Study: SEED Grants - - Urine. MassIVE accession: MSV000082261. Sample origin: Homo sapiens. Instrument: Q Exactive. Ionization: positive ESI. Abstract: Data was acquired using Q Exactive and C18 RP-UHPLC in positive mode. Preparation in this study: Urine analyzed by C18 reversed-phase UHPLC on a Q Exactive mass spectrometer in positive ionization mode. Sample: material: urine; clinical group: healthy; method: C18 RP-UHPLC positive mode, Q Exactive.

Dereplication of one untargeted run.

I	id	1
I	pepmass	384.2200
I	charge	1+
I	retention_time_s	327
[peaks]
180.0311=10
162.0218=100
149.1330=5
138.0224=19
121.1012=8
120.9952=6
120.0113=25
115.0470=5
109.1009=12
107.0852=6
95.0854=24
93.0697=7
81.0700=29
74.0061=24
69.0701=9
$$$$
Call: Composition C20H34NO4S+; not identified further.
Annotated peaks: m/z 69.0701 C5H9+; m/z 74.0061 C2H4NS+; m/z 81.0700 C6H9+; m/z 93.0697 C7H9+; m/z 95.0854 C7H11+; m/z 107.0852 C8H11+; m/z 109.1009 C8H13+; m/z 120.0113 C3H6NO2S+; m/z 120.9952 C3H5O3S+; m/z 121.1012 C9H13+; m/z 138.0224 C3H8NO3S+; m/z 149.1330 C11H17+; m/z 162.0218 C5H8NO3S+

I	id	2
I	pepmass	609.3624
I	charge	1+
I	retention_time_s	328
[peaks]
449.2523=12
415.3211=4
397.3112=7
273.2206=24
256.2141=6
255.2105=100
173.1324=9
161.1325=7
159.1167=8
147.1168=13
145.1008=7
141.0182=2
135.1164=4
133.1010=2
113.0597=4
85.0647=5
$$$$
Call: C33H53O10+; most likely C33H52O10 as [M+H]+. No structure assigned. Class: Steroids and steroid derivatives.
Annotated peaks: m/z 85.0647 C5H9O+; m/z 113.0597 C6H9O2+; m/z 145.1008 C11H13+; m/z 147.1168 C11H15+; m/z 159.1167 C12H15+; m/z 161.1325 C12H17+; m/z 173.1324 C13H17+; m/z 255.2105 C19H27+; m/z 273.2206 C19H29O+; m/z 397.3112 C27H41O2+; m/z 449.2523 C25H37O7+

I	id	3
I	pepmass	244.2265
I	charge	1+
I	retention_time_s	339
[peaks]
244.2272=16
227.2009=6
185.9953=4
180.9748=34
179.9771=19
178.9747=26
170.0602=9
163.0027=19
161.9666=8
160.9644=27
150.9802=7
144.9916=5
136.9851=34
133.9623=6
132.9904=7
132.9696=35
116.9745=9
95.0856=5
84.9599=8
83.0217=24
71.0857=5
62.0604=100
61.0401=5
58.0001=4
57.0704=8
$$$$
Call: [M+H]+ of NAE 12:0, C14H29NO2 (rule-based lipid annotation).
Annotated peaks: m/z 57.0704 C4H9+; m/z 62.0604 C2H8NO+; m/z 71.0857 C5H11+; m/z 95.0856 C7H11+; m/z 227.2009 C14H27O2+; m/z 244.2272 C14H30NO2+ (precursor)

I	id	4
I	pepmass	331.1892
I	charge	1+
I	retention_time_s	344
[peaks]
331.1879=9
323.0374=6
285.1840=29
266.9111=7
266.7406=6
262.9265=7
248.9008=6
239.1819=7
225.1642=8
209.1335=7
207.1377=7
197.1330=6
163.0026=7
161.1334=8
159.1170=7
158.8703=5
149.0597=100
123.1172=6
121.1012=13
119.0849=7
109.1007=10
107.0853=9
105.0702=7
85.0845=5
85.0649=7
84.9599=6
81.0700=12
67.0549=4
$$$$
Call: Composition C20H27O4+; not identified further.
Annotated peaks: m/z 67.0549 C5H7+; m/z 81.0700 C6H9+; m/z 85.0649 C5H9O+; m/z 105.0702 C8H9+; m/z 107.0853 C8H11+; m/z 109.1007 C8H13+; m/z 119.0849 C9H11+; m/z 121.1012 C9H13+; m/z 123.1172 C9H15+; m/z 149.0597 C9H9O2+; m/z 159.1170 C12H15+; m/z 161.1334 C12H17+; m/z 197.1330 C15H17+; m/z 207.1377 C13H19O2+; m/z 209.1335 C16H17+; m/z 225.1642 C17H21+; m/z 285.1840 C19H25O2+; m/z 331.1879 C20H27O4+ (precursor)

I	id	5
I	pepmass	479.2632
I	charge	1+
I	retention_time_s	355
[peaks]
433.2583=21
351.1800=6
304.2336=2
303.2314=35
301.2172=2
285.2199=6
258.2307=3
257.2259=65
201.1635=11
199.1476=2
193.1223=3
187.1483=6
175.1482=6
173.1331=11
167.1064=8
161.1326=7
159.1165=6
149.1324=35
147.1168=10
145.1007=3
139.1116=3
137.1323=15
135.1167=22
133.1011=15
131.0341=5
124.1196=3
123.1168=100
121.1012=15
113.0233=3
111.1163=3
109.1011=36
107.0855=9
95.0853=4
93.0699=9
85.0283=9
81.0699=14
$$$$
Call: Composition C26H39O8+; not identified further.
Annotated peaks: m/z 81.0699 C6H9+; m/z 85.0283 C4H5O2+; m/z 93.0699 C7H9+; m/z 107.0855 C8H11+; m/z 109.1011 C8H13+; m/z 121.1012 C9H13+; m/z 123.1168 C9H15+; m/z 131.0341 C5H7O4+; m/z 133.1011 C10H13+; m/z 135.1167 C10H15+; m/z 137.1323 C10H17+; m/z 147.1168 C11H15+; m/z 149.1324 C11H17+; m/z 159.1165 C12H15+; m/z 161.1326 C12H17+; m/z 167.1064 C10H15O2+; m/z 173.1331 C13H17+; m/z 175.1482 C13H19+; m/z 187.1483 C14H19+; m/z 201.1635 C15H21+; m/z 257.2259 C19H29+; m/z 285.2199 C20H29O+; m/z 303.2314 C20H31O2+; m/z 351.1800 C19H27O6+; m/z 433.2583 C25H37O6+

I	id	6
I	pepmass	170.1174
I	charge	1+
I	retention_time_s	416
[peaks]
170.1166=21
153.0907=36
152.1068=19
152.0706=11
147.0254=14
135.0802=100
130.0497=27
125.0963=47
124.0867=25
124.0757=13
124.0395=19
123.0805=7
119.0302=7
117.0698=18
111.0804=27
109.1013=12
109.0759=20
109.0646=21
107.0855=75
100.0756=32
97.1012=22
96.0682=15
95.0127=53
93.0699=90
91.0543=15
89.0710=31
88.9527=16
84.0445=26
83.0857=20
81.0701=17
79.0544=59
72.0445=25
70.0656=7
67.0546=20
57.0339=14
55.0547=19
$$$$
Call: Composition C9H16NO2+; not identified further.
Annotated peaks: m/z 55.0547 C4H7+; m/z 57.0339 C3H5O+; m/z 67.0546 C5H7+; m/z 70.0656 C4H8N+; m/z 72.0445 C3H6NO+; m/z 79.0544 C6H7+; m/z 81.0701 C6H9+; m/z 83.0857 C6H11+; m/z 84.0445 C4H6NO+; m/z 91.0543 C7H7+; m/z 93.0699 C7H9+; m/z 97.1012 C7H13+; m/z 100.0756 C5H10NO+; m/z 107.0855 C8H11+; m/z 109.0646 C7H9O+; m/z 109.1013 C8H13+; m/z 111.0804 C7H11O+; m/z 117.0698 C9H9+; m/z 123.0805 C8H11O+; m/z 124.0757 C7H10NO+; m/z 125.0963 C8H13O+; m/z 135.0802 C9H11O+; m/z 152.1068 C9H14NO+; m/z 153.0907 C9H13O2+; m/z 170.1166 C9H16NO2+ (precursor)

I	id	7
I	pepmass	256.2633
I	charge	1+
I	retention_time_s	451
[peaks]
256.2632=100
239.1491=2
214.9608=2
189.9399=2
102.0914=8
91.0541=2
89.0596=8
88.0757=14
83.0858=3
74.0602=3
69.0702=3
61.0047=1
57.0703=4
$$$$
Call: C16H34NO+; most likely C16H33NO as [M+H]+. No structure assigned.
Structure candidates for C16H33NO [M+H]+, most likely first: Palmitamide, CCCCCCCCCCCCCCCC(N)=O: 0.41; something else: 0.59
Annotated peaks: m/z 57.0703 C4H9+; m/z 69.0702 C5H9+; m/z 74.0602 C3H8NO+; m/z 83.0858 C6H11+; m/z 88.0757 C4H10NO+; m/z 102.0914 C5H12NO+; m/z 256.2632 C16H34NO+ (precursor)

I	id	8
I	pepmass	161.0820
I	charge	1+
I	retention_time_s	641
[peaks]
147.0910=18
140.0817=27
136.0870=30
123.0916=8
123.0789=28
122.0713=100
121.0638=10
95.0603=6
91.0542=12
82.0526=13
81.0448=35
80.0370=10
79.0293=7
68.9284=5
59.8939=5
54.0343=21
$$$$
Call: Composition C8H9N4+; not identified further.
Annotated peaks: m/z 54.0343 C3H4N+; m/z 79.0293 C4H3N2+; m/z 80.0370 C4H4N2+•; m/z 81.0448 C4H5N2+; m/z 95.0603 C5H7N2+; m/z 121.0638 C6H7N3+•; m/z 122.0713 C6H8N3+

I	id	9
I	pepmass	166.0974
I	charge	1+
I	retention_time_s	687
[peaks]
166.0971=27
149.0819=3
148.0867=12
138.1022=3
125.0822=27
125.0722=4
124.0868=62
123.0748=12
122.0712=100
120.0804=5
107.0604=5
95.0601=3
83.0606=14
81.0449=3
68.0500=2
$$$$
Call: C8H12N3O+; most likely C8H11N3O as [M+H]+. No structure assigned.
Structure candidates for C8H11N3O [M+H]+, most likely first: N-[(2-methylpyrimidin-4-yl)methyl]acetamide, CC(=O)NCc1ccnc(C)n1: 0.05; CC(=O)Cc1cnc(C)nc1N (in silico): 0.05; Cc1ncc(CCC=O)c(N)n1 (in silico): 0.03; something else: 0.87
Annotated peaks: m/z 83.0606 C4H7N2+; m/z 107.0604 C6H7N2+; m/z 122.0712 C6H8N3+; m/z 124.0868 C6H10N3+; m/z 148.0867 C8H10N3+; m/z 166.0971 C8H12N3O+ (precursor)

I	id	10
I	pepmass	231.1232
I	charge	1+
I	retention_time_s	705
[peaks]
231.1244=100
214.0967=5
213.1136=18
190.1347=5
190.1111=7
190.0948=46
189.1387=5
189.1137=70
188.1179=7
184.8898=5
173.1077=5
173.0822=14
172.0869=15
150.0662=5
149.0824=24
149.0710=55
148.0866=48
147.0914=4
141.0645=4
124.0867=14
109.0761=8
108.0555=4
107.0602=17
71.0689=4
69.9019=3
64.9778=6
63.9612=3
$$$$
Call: Composition C12H15N4O+; not identified further.
Annotated peaks: m/z 107.0602 C6H7N2+; m/z 108.0555 C5H6N3+; m/z 109.0761 C6H9N2+; m/z 124.0867 C6H10N3+; m/z 147.0914 C9H11N2+; m/z 148.0866 C8H10N3+; m/z 149.0710 C8H9N2O+; m/z 149.0824 C7H9N4+; m/z 150.0662 C7H8N3O+; m/z 172.0869 C10H10N3+; m/z 173.0822 C9H9N4+; m/z 173.1077 C11H13N2+; m/z 188.1179 C11H14N3+; m/z 189.1137 C10H13N4+; m/z 213.1136 C12H13N4+; m/z 214.0967 C12H12N3O+; m/z 231.1244 C12H15N4O+ (precursor)
